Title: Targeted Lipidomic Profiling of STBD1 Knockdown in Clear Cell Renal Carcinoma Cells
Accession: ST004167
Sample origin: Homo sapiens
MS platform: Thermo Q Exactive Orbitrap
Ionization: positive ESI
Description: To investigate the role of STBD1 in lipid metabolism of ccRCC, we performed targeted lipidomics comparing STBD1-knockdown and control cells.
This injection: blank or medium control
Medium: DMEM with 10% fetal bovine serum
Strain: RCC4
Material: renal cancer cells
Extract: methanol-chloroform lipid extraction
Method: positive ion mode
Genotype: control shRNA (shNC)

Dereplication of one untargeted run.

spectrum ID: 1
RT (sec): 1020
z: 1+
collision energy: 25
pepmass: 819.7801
81.0705 = 13% "C6H9+"
83.0863 = 20% "C6H11+"
85.1019 = 100% "C6H13+"
95.0862 = 16% "C7H11+"
97.1018 = 21% "C7H13+"
99.1173 = 14% "C7H15+"
111.1173 = 11% "C8H15+"
537.5244 = 44%
563.5400 = 83%
577.5211 = 30% "C37H69O4+"
Result: C53H103O5+; most likely C53H102O5 as [M+H]+. No structure assigned.

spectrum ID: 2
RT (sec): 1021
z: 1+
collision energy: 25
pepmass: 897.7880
81.0709 = 2% "C6H9+"
83.0863 = 3% "C6H11+"
85.1019 = 2% "C6H13+"
95.0863 = 3% "C7H11+"
579.5353 = 2% "C35H72NaO4+"
591.5352 = 4% "C36H72NaO4+"
613.5186 = 5% "C38H70NaO4+"
615.5369 = 2%
641.5557 = 2%
897.7891 = 100% "precursor"
Result: C56H106NaO6+; most likely C56H106O6 as [M+Na]+. No structure assigned.

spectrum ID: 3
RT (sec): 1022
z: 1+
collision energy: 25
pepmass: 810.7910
81.0706 = 4%
85.1018 = 50% "C6H13+"
95.0860 = 4% "C7H11+"
99.1173 = 6% "C7H15+"
109.1015 = 5% "C8H13+"
239.2368 = 7%
523.4706 = 5%
537.5246 = 100%
551.5052 = 21%
565.5558 = 12%
Result: [M+NH4]+ of TG O-48:0, C51H100O5; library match, given at the level the spectrum supports.

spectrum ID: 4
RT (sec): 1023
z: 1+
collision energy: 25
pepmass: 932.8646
81.0696 = 25% "C6H9+"
83.0852 = 24% "C6H11+"
95.0850 = 34% "C7H11+"
97.1006 = 24%
109.1016 = 22% "C8H13+"
577.5192 = 50%
605.5506 = 96%
631.5662 = 47%
633.5820 = 100%
659.5977 = 56%
Result: [M+NH4]+ of TG 56:2, C59H110O6 (rule-based lipid annotation).

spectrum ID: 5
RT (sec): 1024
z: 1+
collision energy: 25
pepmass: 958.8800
81.0706 = 20% "C6H9+"
83.0862 = 17% "C6H11+"
95.0861 = 25% "C7H11+"
97.1018 = 13% "C7H13+"
109.1017 = 14% "C8H13+"
265.2529 = 13% "C18H33O+"
577.5199 = 13%
603.5354 = 40%
631.5662 = 41%
659.5979 = 100%
Result: triacylglycerol; TG 58:3; C61H112O6; [M+NH4]+.

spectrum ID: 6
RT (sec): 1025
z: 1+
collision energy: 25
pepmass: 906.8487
81.0706 = 15% "C6H9+"
83.0862 = 13% "C6H11+"
95.0861 = 22% "C7H11+"
97.1017 = 14% "C7H13+"
109.1016 = 15% "C8H13+"
577.5193 = 13%
579.5351 = 42%
605.5508 = 100%
607.5663 = 35%
633.5819 = 52%
Result: Lipid: TG 54:1 (C57H108O6, [M+NH4]+).

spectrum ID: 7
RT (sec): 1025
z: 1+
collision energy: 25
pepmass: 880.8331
81.0706 = 9% "C6H9+"
83.0863 = 8% "C6H11+"
85.1019 = 9% "C6H13+"
95.0861 = 13% "C7H11+"
97.1018 = 8% "C7H13+"
109.1016 = 9% "C8H13+"
123.1171 = 6% "C9H15+"
239.2370 = 6%
579.5353 = 100%
607.5664 = 45%
Result: Lipid: TG 52:0 (C55H106O6, [M+NH4]+). Only the total of carbons and double bonds is known.

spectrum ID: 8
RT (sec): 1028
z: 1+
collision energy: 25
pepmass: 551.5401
81.0706 = 23% "C6H9+"
83.0863 = 24% "C6H11+"
85.1019 = 100% "C6H13+"
95.0862 = 45% "C7H11+"
97.1017 = 25% "C7H13+"
109.1016 = 22% "C8H13+"
239.2366 = 27%
383.1405 = 21%
439.2072 = 41%
495.2643 = 52%
Result: Composition C36H71O3+; not identified further.

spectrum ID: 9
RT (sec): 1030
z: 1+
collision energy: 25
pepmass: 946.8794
81.0706 = 50% "C6H9+"
83.0863 = 49% "C6H11+"
95.0861 = 72% "C7H11+"
109.1015 = 48% "C8H13+"
577.5200 = 54% "C37H69O4+"
605.5515 = 46% "C39H73O4+"
619.5669 = 46%
645.5824 = 46%
647.5979 = 100%
673.6128 = 100%
Result: Lipid: TG 57:2 (C60H112O6, [M+NH4]+).

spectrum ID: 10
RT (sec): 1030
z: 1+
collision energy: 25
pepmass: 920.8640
81.0707 = 33% "C6H9+"
95.0861 = 47% "C7H11+"
97.1018 = 34% "C7H13+"
109.1018 = 35% "C8H13+"
579.5369 = 39% "C37H71O4+"
605.5499 = 43%
619.5669 = 100%
621.5804 = 32%
633.5820 = 40%
647.5983 = 100% "C42H79O4+"
Result: Level 3: TG 55:1 | C58H110O6 | [M+NH4]+.

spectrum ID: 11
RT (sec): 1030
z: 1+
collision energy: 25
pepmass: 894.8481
81.0704 = 17% "C6H9+"
83.0860 = 19% "C6H11+"
95.0860 = 30% "C7H11+"
97.1016 = 16% "C7H13+"
109.1014 = 21% "C8H13+"
565.5164 = 17%
579.5332 = 47%
593.5510 = 100%
607.5677 = 33% "C39H75O4+"
621.5812 = 62%
Result: triacylglycerol; TG 53:0; C56H108O6; [M+NH4]+.

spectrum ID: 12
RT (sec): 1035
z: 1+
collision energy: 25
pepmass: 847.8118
81.0705 = 8% "C6H9+"
83.0860 = 13% "C6H11+"
85.1019 = 100% "C6H13+"
95.0859 = 12% "C7H11+"
97.1015 = 16% "C7H13+"
99.1172 = 14% "C7H15+"
111.1174 = 9% "C8H15+"
565.5558 = 58%
577.5174 = 26%
591.5720 = 86% "C39H75O3+"
Result: Best ion formula, uncertain: C55H107O5+.

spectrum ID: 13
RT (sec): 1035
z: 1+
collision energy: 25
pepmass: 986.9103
81.0706 = 16% "C6H9+"
83.0862 = 17% "C6H11+"
95.0861 = 21% "C7H11+"
97.1017 = 16% "C7H13+"
109.1015 = 14% "C8H13+"
577.5196 = 18%
603.5345 = 51%
659.5999 = 12% "C43H79O4+"
687.6288 = 100%
713.6454 = 13% "C47H85O4+"
Result: Level 3: TG 60:3 | C63H116O6 | [M+NH4]+.

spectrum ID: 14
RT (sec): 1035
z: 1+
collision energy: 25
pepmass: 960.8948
81.0706 = 28% "C6H9+"
83.0862 = 28% "C6H11+"
95.0861 = 36% "C7H11+"
97.1017 = 23% "C7H13+"
109.1016 = 22% "C8H13+"
577.5194 = 100%
605.5507 = 25%
633.5814 = 18%
661.6130 = 97%
687.6288 = 83%
Result: Lipid: TG 58:2 (C61H114O6, [M+NH4]+).

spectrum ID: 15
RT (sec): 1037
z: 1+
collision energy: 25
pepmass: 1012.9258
81.0707 = 25% "C6H9+"
83.0861 = 13% "C6H11+"
95.0863 = 23% "C7H11+"
109.1016 = 15% "C8H13+"
265.2532 = 10% "C18H33O+"
601.5176 = 15%
603.5358 = 49% "C39H71O4+"
685.6113 = 17%
713.6441 = 100%
715.6537 = 14%
Result: Level 3: TG 62:4 | C65H118O6 | [M+NH4]+. Only the total of carbons and double bonds is known.

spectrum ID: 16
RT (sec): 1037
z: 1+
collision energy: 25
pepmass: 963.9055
83.0860 = 50% "C6H11+"
95.0860 = 51% "C7H11+"
97.1017 = 48% "C7H13+"
578.5195 = 58%
579.5233 = 84%
662.6093 = 62% "C42H80NO4+"
663.6175 = 100%
664.6217 = 79%
689.6334 = 49% "C44H83NO4+•"
690.6372 = 61%
Result: Composition C60H119N2O6+; not identified further. Another ion of the same compound would help confirm this.

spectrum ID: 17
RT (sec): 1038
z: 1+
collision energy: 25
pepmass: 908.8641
81.0706 = 10% "C6H9+"
83.0862 = 10% "C6H11+"
85.1019 = 12% "C6H13+"
95.0861 = 15% "C7H11+"
97.1017 = 10% "C7H13+"
109.1016 = 10% "C8H13+"
551.5032 = 8%
579.5347 = 31%
607.5662 = 100%
635.5974 = 36%
Result: [M+NH4]+ of TG 54:0, C57H110O6 (rule-based lipid annotation).

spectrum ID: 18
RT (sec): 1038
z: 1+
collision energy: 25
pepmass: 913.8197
85.1020 = 2% "C6H13+"
95.0862 = 2% "C7H11+"
97.1019 = 1% "C7H13+"
579.5375 = 2% "C37H71O4+"
601.5172 = 3%
607.5668 = 6% "C37H76NaO4+"
629.5490 = 10% "C39H74NaO4+"
635.6005 = 2% "C41H79O4+"
657.5770 = 3%
913.8191 = 100% "precursor"
Result: C57H110NaO6+; most likely C57H110O6 as [M+Na]+. No structure assigned.

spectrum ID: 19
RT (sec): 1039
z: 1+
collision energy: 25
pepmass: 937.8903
81.0707 = 35% "C6H9+"
85.1019 = 32% "C6H13+"
95.0862 = 44% "C7H11+"
553.5087 = 34%
635.5876 = 51%
636.5930 = 54%
637.6028 = 43%
638.6062 = 31%
663.6180 = 100%
664.6201 = 78%
Result: Composition C58H117N2O6+; not identified further. Another ion of the same compound would help confirm this.

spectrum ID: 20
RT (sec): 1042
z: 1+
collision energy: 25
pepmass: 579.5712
81.0707 = 54% "C6H9+"
83.0863 = 52% "C6H11+"
85.1019 = 100% "C6H13+"
95.0861 = 98% "C7H11+"
97.1018 = 46% "C7H13+"
109.1017 = 46% "C8H13+"
173.9652 = 22%
239.2374 = 31% "C16H31O+"
496.6076 = 24%
542.0062 = 28%
Result: Formula C38H74O3 ([M+H]+), rings plus double bonds: 2. No structure assigned.

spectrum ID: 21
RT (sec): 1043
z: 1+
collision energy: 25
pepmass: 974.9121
81.0706 = 32% "C6H9+"
83.0863 = 33% "C6H11+"
95.0861 = 48% "C7H11+"
97.1018 = 27% "C7H13+"
109.1016 = 33% "C8H13+"
563.5052 = 27% "C36H67O4+"
577.5195 = 68%
591.5358 = 45% "C38H71O4+"
675.6292 = 100%
701.6443 = 82%
Result: [M+NH4]+ of TG 59:2, C62H116O6 (rule-based lipid annotation).

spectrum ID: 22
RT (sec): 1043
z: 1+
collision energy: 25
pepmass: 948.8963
81.0706 = 21% "C6H9+"
83.0863 = 20% "C6H11+"
95.0861 = 33% "C7H11+"
97.1017 = 18% "C7H13+"
109.1017 = 22% "C8H13+"
551.5042 = 56%
565.5208 = 31% "C36H69O4+"
647.5969 = 39%
661.6140 = 29% "C43H81O4+"
675.6284 = 100%
Result: Level 3: TG 57:1 | C60H114O6 | [M+NH4]+. Sum composition; the individual chains are not resolved.

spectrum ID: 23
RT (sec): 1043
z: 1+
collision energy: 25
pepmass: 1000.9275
81.0705 = 27% "C6H9+"
83.0862 = 19% "C6H11+"
95.0861 = 29% "C7H11+"
109.1015 = 26% "C8H13+"
589.5170 = 21%
603.5360 = 47% "C39H71O4+"
617.5470 = 18%
687.6263 = 22%
701.6445 = 100%
715.6569 = 25%
Result: [M+NH4]+ of TG 61:3, C64H118O6 (rule-based lipid annotation).

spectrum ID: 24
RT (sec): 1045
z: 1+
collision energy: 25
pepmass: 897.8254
85.1018 = 2% "C6H13+"
103.0933 = 1%
109.1025 = 1% "C8H13+"
565.5588 = 1% "C37H73O3+"
619.6041 = 1%
897.8246 = 100% "precursor"
Result: Best ion formula, uncertain: C57H110NaO5+.

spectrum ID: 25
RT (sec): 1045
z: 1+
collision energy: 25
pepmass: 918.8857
85.1018 = 100% "C6H13+"
97.1018 = 34% "C7H13+"
99.1171 = 18% "C7H15+"
111.1172 = 21% "C8H15+"
563.5401 = 43%
591.5718 = 56%
619.6016 = 77%
631.5651 = 17%
645.6193 = 54% "C43H81O3+"
659.5990 = 25%
Result: C59H116NO5+; most likely C59H112O5 as [M+NH4]+. No structure assigned.

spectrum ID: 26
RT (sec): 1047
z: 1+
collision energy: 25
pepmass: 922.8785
81.0709 = 26% "C6H9+"
85.1019 = 21% "C6H13+"
95.0862 = 31% "C7H11+"
523.4722 = 21%
537.4860 = 26%
551.5040 = 24%
621.5779 = 29%
649.6124 = 100%
663.6246 = 48%
677.6404 = 48%
Result: Level 3: TG 55:0 | C58H112O6 | [M+NH4]+. Only the total of carbons and double bonds is known.

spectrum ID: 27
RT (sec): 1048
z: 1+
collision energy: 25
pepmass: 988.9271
81.0706 = 25% "C6H9+"
83.0862 = 23% "C6H11+"
95.0861 = 34% "C7H11+"
97.1017 = 23% "C7H13+"
109.1016 = 22% "C8H13+"
577.5195 = 82%
605.5509 = 42%
687.6286 = 35%
689.6443 = 100%
715.6600 = 68%
Result: triacylglycerol; TG 60:2; C63H118O6; [M+NH4]+.

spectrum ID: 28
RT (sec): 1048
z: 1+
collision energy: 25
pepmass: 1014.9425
81.0706 = 18% "C6H9+"
83.0862 = 16% "C6H11+"
95.0861 = 22% "C7H11+"
97.1017 = 16% "C7H13+"
109.1016 = 14% "C8H13+"
265.2524 = 13%
603.5352 = 57%
631.5648 = 13%
687.6285 = 16%
715.6598 = 100%
Result: triacylglycerol; TG 62:3; C65H120O6; [M+NH4]+.

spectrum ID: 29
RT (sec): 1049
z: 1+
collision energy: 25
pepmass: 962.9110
81.0706 = 20% "C6H9+"
83.0862 = 19% "C6H11+"
95.0861 = 29% "C7H11+"
97.1017 = 19% "C7H13+"
551.5037 = 40%
577.5193 = 33%
579.5350 = 42%
661.6129 = 50%
663.6288 = 32%
689.6442 = 100%
Result: triacylglycerol; TG 58:1; C61H116O6; [M+NH4]+.

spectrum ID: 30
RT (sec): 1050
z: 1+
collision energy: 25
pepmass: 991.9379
81.0704 = 42% "C6H9+"
95.0862 = 40% "C7H11+"
578.5220 = 32%
606.5465 = 52% "C38H72NO4+"
689.6351 = 39% "C44H83NO4+•"
690.6412 = 55% "C44H84NO4+"
691.6498 = 100%
692.6561 = 91%
717.6658 = 34% "C46H87NO4+•"
718.6639 = 48% "C45H86N2O4+•"
Result: Composition C62H123N2O6+; not identified further. Another ion of the same compound would help confirm this.
